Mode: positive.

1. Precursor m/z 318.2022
60.0452 , 10 <C2H6NO+>; 72.0815 , 37 <C4H10N+>; 86.0970 , 13 <C5H12N+>; 87.0559 , 13 <C3H7N2O+>; 114.0916 , 13 <C6H12NO+>; 132.1019 , 7 <C6H14NO2+ loss of C8H14N2O3>; 159.1127 , 100 <C7H15N2O2+ loss of C7H13NO3>; 173.1283 , 9 <C8H17N2O2+ loss of C6H11NO3>; 187.1076 , 45 <C8H15N2O3+ loss of C6H13NO2>; 318.2019 , 5 <C14H28N3O5+ precursor>
What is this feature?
Likely formula C14H27N3O5 ([M+H]+, ion C14H28N3O5+). Likely class: Carboxylic acids and derivatives. (p = 1.00). RT 1.3 min.
Candidates for C14H27N3O5 [M+H]+, with the chance of each: 0.15 Ser-Val-Leu, CC(C)CC(NC(=O)C(NC(=O)C(N)CO)C(C)C)C(=O)O | 0.12 Ser-Val-Ile, CCC(C)C(NC(=O)C(NC(=O)C(N)CO)C(C)C)C(=O)O | 0.73 other

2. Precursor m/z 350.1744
56.0502 , 4 <C3H6N+>; 72.0815 , 32 <C4H10N+>; 74.0608 , 14 <C3H8NO+>; 86.0969 , 4 <C5H12N+>; 101.0714 , 20 <C4H9N2O+>; 128.1072 , 12 <C7H14NO+>; 129.1025 , 6 <C6H13N2O+>; 138.0527 , 8; 140.0682 , 8; 150.0581 , 11 <C5H12NO2S+>; 154.0837 , 4; 164.0677 , 6; 173.1284 , 100 <C8H17N2O2+ loss of C6H11NO3S>; 201.1232 , 42 <C9H17N2O3+ loss of C5H11NO2S>; 237.1205 , 11; 251.1362 , 33
What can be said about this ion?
Likely formula C14H27N3O5S ([M+H]+, ion C14H28N3O5S+). Likely class: Carboxylic acids and derivatives. (p = 0.91). RT 1.3 min.

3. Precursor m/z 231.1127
74.0244 , 7 <C2H4NO2+ loss of C11H11N>; 130.0652 , 15 <C9H8N+ indolylmethyl (quinolinium)>; 144.0807 , 6 <C10H10N+ loss of C3H5NO2>; 146.0600 , 11 <C9H8NO+ loss of C4H7NO>; 154.0651 , 6 <C11H8N+ loss of C2H7NO2>; 158.0964 , 100 <C11H12N+ loss of C2H3NO2>; 168.0806 , 18 <C12H10N+ loss of CH5NO2>; 188.0704 , 27 <C11H10NO2+ loss of C2H5N>; 214.0860 , 29 <C13H12NO2+ loss of NH3>; 231.1125 , 20 <C13H15N2O2+ precursor>
Which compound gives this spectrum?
Level 2: Tetrahydroharman-3-carboxylic acid | C13H14N2O2 | [M+H]+ | CC1NC(C(=O)O)Cc2c1[nH]c1ccccc21. (Harmala alkaloids). RT 1.3 min.

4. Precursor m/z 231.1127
72.0816 , 9; 74.0245 , 8 <C2H4NO2+ loss of C11H11N>; 86.0968 , 4; 130.0652 , 16 <C9H8N+ indolylmethyl (quinolinium)>; 144.0811 , 7 <C10H10N+ loss of C3H5NO2>; 146.0599 , 11 <C9H8NO+ loss of C4H7NO>; 154.0645 , 5 <C11H8N+ loss of C2H7NO2>; 158.0964 , 100 <C11H12N+ loss of C2H3NO2>; 168.0807 , 19 <C12H10N+ loss of CH5NO2>; 188.0705 , 26 <C11H10NO2+ loss of C2H5N>; 214.0860 , 27 <C13H12NO2+ loss of NH3>; 231.1127 , 23 <C13H15N2O2+ precursor>
What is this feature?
Neutral formula C13H14N2O2 ([M+H]+); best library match Tetrahydroharman-3-carboxylic acid, SMILES CC1NC(C(=O)O)Cc2c1[nH]c1ccccc21. Class: Harmala alkaloids. RT 1.4 min.

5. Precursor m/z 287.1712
57.0706 , 4 <C4H9+>; 70.0659 , 23 <C4H8N+>; 85.0652 , 4 <C5H9O+>; 86.0606 , 9 <C4H8NO+>; 86.0970 , 4 <C5H12N+>; 110.0714 , 3 <C5H8N3+ loss of C7H15NO4>; 111.0553 , 3 <C5H7N2O+ loss of C7H16N2O3>; 112.0871 , 8 <C5H10N3+ loss of C7H13NO4>; 113.0598 , 4 <C6H9O2+ loss of C6H14N4O2>; 116.0710 , 5 <C5H10NO2+ loss of C7H13N3O2>; 128.0820 , 14 <C5H10N3O+ loss of C7H13NO3>; 130.0970 , 3 <C5H12N3O+ loss of C7H11NO3>; 153.1387 , 8 <C9H17N2+ loss of C3H6N2O4>; 156.0766 , 10 <C6H10N3O2+ loss of C6H13NO2>; 158.0922 , 3 <C6H12N3O2+ loss of C6H11NO2>; 174.0872 , 41 <C6H12N3O3+ loss of C6H11NO>; 181.1334 , 17 <C10H17N2O+ loss of C2H6N2O3>; 182.1177 , 5 <C10H16NO2+ loss of C2H7N3O2>; 184.1330 , 2 <C10H18NO2+ loss of C2H5N3O2>; 224.1390 , 2 <C11H18N3O2+ loss of CH5NO2>; 227.1387 , 26 <C11H19N2O3+ loss of CH4N2O>; 228.1227 , 7 <C11H18NO4+ loss of CH5N3>; 269.1602 , 3 <C12H21N4O3+ loss of H2O>; 287.1710 , 100 <C12H23N4O4+ precursor>
Which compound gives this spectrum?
Likely formula C12H22N4O4 ([M+H]+, ion C12H23N4O4+). Likely class: Carboxylic acids and derivatives. (p = 0.99). RT 1.4 min.

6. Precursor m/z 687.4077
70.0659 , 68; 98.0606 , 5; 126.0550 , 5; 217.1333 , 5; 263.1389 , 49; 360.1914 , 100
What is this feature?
No annotation. RT 1.4 min.

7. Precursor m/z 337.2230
86.0968 , 4 <C5H12N+>; 95.0610 , 10 <C5H7N2+>; 107.0607 , 12 <C6H7N2+>; 119.0601 , 5 <C7H7N2+>; 122.0714 , 5 <C6H8N3+>; 133.0397 , 6 <C7H5N2O+>; 147.0551 , 14 <C8H7N2O+ loss of C9H22N2O2>; 151.1229 , 56 <C9H15N2+ loss of C8H14N2O3>; 161.1073 , 46 <C10H13N2+ loss of C7H16N2O3>; 163.1228 , 44 <C10H15N2+ loss of C7H14N2O3>; 178.1338 , 97 <C10H16N3+ loss of C7H13NO3>; 189.1022 , 56 <C11H13N2O+ loss of C6H16N2O2>; 206.1290 , 7 <C11H16N3O+ loss of C6H13NO2>; 207.1127 , 6 <C11H15N2O2+ loss of C6H14N2O>; 224.1389 , 7 <C11H18N3O2+ loss of C6H11NO>; 274.1899 , 6; 291.2173 , 5 <C16H27N4O+ loss of CH2O2>; 319.2124 , 6 <C17H27N4O2+ loss of H2O>; 320.1966 , 43 <C17H26N3O3+ loss of NH3>; 337.2229 , 100 <C17H29N4O3+ precursor>
Best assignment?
Likely formula C17H28N4O3 ([M+H]+, ion C17H29N4O3+). Likely class: Carboxylic acids and derivatives. (p = 0.99). RT 1.4 min.

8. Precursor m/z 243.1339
84.0450 , 63 <C4H6NO+ loss of C7H13NO3>; 86.0970 , 100 <C5H12N+ loss of C6H7NO4>; 129.0656 , 8 <C5H9N2O2+ loss of C6H10O2>; 132.1019 , 64 <C6H14NO2+ loss of C5H5NO2>; 141.0657 , 5 <C6H9N2O2+ loss of C5H10O2>; 160.1116 , 4; 187.1232 , 9; 197.1283 , 58 <C10H17N2O2+ loss of CH2O2>; 215.1181 , 11; 243.1342 , 15 <C11H19N2O4+ precursor>
Identity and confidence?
The ion is C11H19N2O4+. Likely class: Carboxylic acids and derivatives. (p = 1.00). RT 1.4 min.

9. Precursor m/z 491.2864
70.0659 , 100 <C4H8N+>; 72.0815 , 9 <C4H10N+>; 86.0970 , 14 <C5H12N+>; 185.1647 , 6 <C10H21N2O+>; 279.1336 , 96 <C14H19N2O4+>
What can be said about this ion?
Likely formula C25H38N4O6 ([M+H]+, ion C25H39N4O6+). (p = 0.99). RT 1.5 min.
Candidates for C25H38N4O6 [M+H]+, with the chance of each: 0.08 CCC(C)C(N)C(=O)NC(C(=O)N1CCCC1C(=O)NC(Cc1ccc(O)cc1)C(=O)O)C(C)C (in silico) | 0.03 CCC(C)C(NC(=O)C(N)C(C)C)C(=O)N1CCCC1C(=O)NC(Cc1ccc(O)cc1)C(=O)O (in silico) | 0.89 other

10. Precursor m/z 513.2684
70.0658 , 2 <C4H8N+>; 138.0525 , 12 <C5H9NNaO2+>; 140.0681 , 2 <C5H11NNaO2+>; 154.0838 , 1 <C6H13NNaO2+>; 164.0680 , 2 <C7H11NNaO2+>; 204.0634 , 2 <C9H11NNaO3+>; 253.1520 , 14 <C11H22N2NaO3+>; 301.1157 , 2 <C14H18N2NaO4+>; 350.2046 , 30 <C16H29N3NaO4+ loss of C9H9NO2>; 513.2680 , 100 <C25H38N4NaO6+ precursor>
Which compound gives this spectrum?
Likely formula C25H38N4O6 ([M+Na]+, ion C25H38N4NaO6+). (p = 0.99). RT 1.5 min.
Candidates for C25H38N4O6 [M+Na]+, with the chance of each: 0.13 CCC(C)C(NC(=O)C(N)C(C)C)C(=O)N1CCCC1C(=O)NC(Cc1ccc(O)cc1)C(=O)O (in silico) | 0.08 CC(C)CC(NC(=O)C(N)C(C)C)C(=O)N1CCCC1C(=O)NC(Cc1ccc(O)cc1)C(=O)O (in silico) | 0.79 other

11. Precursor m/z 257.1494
70.0659 , 18 <C4H8N+ loss of C8H13NO4>; 86.0970 , 7 <C5H12N+ loss of C7H9NO4>; 98.0605 , 100 <C5H8NO+ loss of C7H13NO3>; 98.0968 , 4 <C6H12N+ loss of C6H9NO4>; 126.0550 , 53 <C6H8NO2+ loss of C6H13NO2>; 144.1018 , 19 <C7H14NO2+ loss of C5H7NO2>; 211.1438 , 37 <C11H19N2O2+ loss of CH2O2>
Annotation?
Likely formula C12H20N2O4 ([M+H]+, ion C12H21N2O4+). Likely class: Carboxylic acids and derivatives. (p = 0.91). RT 1.5 min.
Candidates for C12H20N2O4 [M+H]+, with the chance of each: 0.16 CCC(C)C(NC(=O)CN1CCCC1=O)C(=O)O | 0.12 CCC(C)C(NC(=O)C1CCCN1C=O)C(=O)O (in silico) | 0.72 other

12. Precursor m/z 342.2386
70.0659 , 100 <C4H8N+>; 86.0970 , 22 <C5H12N+>; 183.1490 , 9 <C10H19N2O+ loss of C7H13NO3>; 211.1439 , 9 <C11H19N2O2+ loss of C6H13NO2>; 229.1545 , 87 <C11H21N2O3+ loss of C6H11NO>; 342.2384 , 39 <C17H32N3O4+ precursor>
Identity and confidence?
[M+H]+ of diprotin A (C17H31N3O4); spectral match. CC(CC)C(N)C(=O)N1CCCC1C(=O)NC(C(=O)O)C(C)CC A positional isomer or stereoisomer could give the same spectrum. Belongs to Organic acids and derivatives > Carboxylic acids and derivatives. RT 1.5 min.

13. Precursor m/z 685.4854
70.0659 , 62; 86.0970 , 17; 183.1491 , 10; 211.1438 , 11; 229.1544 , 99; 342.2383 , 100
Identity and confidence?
No confident match or formula. RT 1.5 min.

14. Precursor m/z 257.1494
70.0659 , 17 <C4H8N+ loss of C8H13NO4>; 72.0816 , 8 <C4H10N+ loss of C8H11NO4>; 86.0971 , 8 <C5H12N+ loss of C7H9NO4>; 98.0605 , 100 <C5H8NO+ loss of C7H13NO3>; 98.0969 , 7 <C6H12N+ loss of C6H9NO4>; 112.1124 , 19 <C7H14N+ loss of C5H7NO4>; 126.0550 , 59 <C6H8NO2+ loss of C6H13NO2>; 144.1019 , 7 <C7H14NO2+ loss of C5H7NO2>; 158.1175 , 59 <C8H16NO2+ loss of C4H5NO2>; 211.1438 , 41 <C11H19N2O2+ loss of CH2O2>
Identity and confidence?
Likely formula C12H20N2O4 ([M+H]+, ion C12H21N2O4+). Likely class: Carboxylic acids and derivatives. (p = 0.97). RT 1.5 min.
Candidates for C12H20N2O4 [M+H]+, with the chance of each: 0.09 CCC(C)C(NC(=O)C1CCCN1C=O)C(=O)O (in silico) | 0.05 CCC(C)C(NC(=O)CN1CCCC1=O)C(=O)O | 0.04 CC(C)CC(NC(=O)C1CCCN1C=O)C(=O)O (in silico) | 0.04 CC(C)CC(NC(=O)CN1CCCC1=O)C(=O)O | 0.78 other

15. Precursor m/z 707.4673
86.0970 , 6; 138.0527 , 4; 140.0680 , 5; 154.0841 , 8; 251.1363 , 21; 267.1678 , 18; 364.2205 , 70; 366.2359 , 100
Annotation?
No confident match or formula. RT 1.5 min.

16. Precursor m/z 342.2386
70.0659 , 100 <C4H8N+>; 86.0970 , 22 <C5H12N+>; 183.1488 , 10 <C10H19N2O+ loss of C7H13NO3>; 211.1438 , 11 <C11H19N2O2+ loss of C6H13NO2>; 229.1544 , 90 <C11H21N2O3+ loss of C6H11NO>; 342.2382 , 47 <C17H32N3O4+ precursor>
Identity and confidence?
C17H31N3O4, seen as [M+H]+. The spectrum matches diprotin A, CCC(C)C(N)C(=O)N1CCCC1C(=O)NC(C(=O)O)C(C)CC (MSI level 2). No standard was run, so an isomer is possible. Class: Organic acids and derivatives / Carboxylic acids and derivatives. Co-elutes with scan 13, which gives this ion as a fragment: possibly formed in the source. RT 1.5 min.

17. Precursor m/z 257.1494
70.0659 , 16 <C4H8N+ loss of C8H13NO4>; 98.0605 , 100 <C5H8NO+ loss of C7H13NO3>; 126.0550 , 67 <C6H8NO2+ loss of C6H13NO2>; 211.1439 , 31 <C11H19N2O2+ loss of CH2O2>
Which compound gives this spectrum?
Likely formula C12H20N2O4 ([M+H]+, ion C12H21N2O4+). Likely class: Carboxylic acids and derivatives. (p = 0.91). RT 1.6 min.
Candidates for C12H20N2O4 [M+H]+, with the chance of each: 0.16 CCC(C)C(NC(=O)CN1CCCC1=O)C(=O)O | 0.12 CCC(C)C(NC(=O)C1CCCN1C=O)C(=O)O (in silico) | 0.72 other

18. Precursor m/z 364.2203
138.0526 , 6 <C5H9NNaO2+>; 154.0836 , 11 <C6H13NNaO2+>; 164.0681 , 5 <C7H11NNaO2+>; 251.1362 , 40 <C11H20N2NaO3+ loss of C6H11NO>; 364.2202 , 100 <C17H31N3NaO4+ precursor>
What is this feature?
Likely formula C17H31N3O4 ([M+Na]+, ion C17H31N3NaO4+). Likely class: Carboxylic acids and derivatives. (p = 0.99). RT 1.6 min.
Candidates for C17H31N3O4 [M+Na]+, with the chance of each: 0.13 diprotin A, CCC(C)C(N)C(=O)N1CCCC1C(=O)NC(C(=O)O)C(C)CC | 0.87 other

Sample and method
Sample origin: Pseudomonas aeruginosa
Instrument: Q Exactive Focus
Preparation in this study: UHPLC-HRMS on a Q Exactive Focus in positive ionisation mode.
Study design: Training dataset for computational metabolomics workshops. Pseudomonas aeruginosa PA14 wild type is compared with an M1 mutant, alongside medium controls and pooled QC samples.
This injection: genotype: wild type; method: UHPLC-HRMS Q Exactive Focus positive mode; strain: PA14
Dataset: PA M1 PA14 dataset workshop material
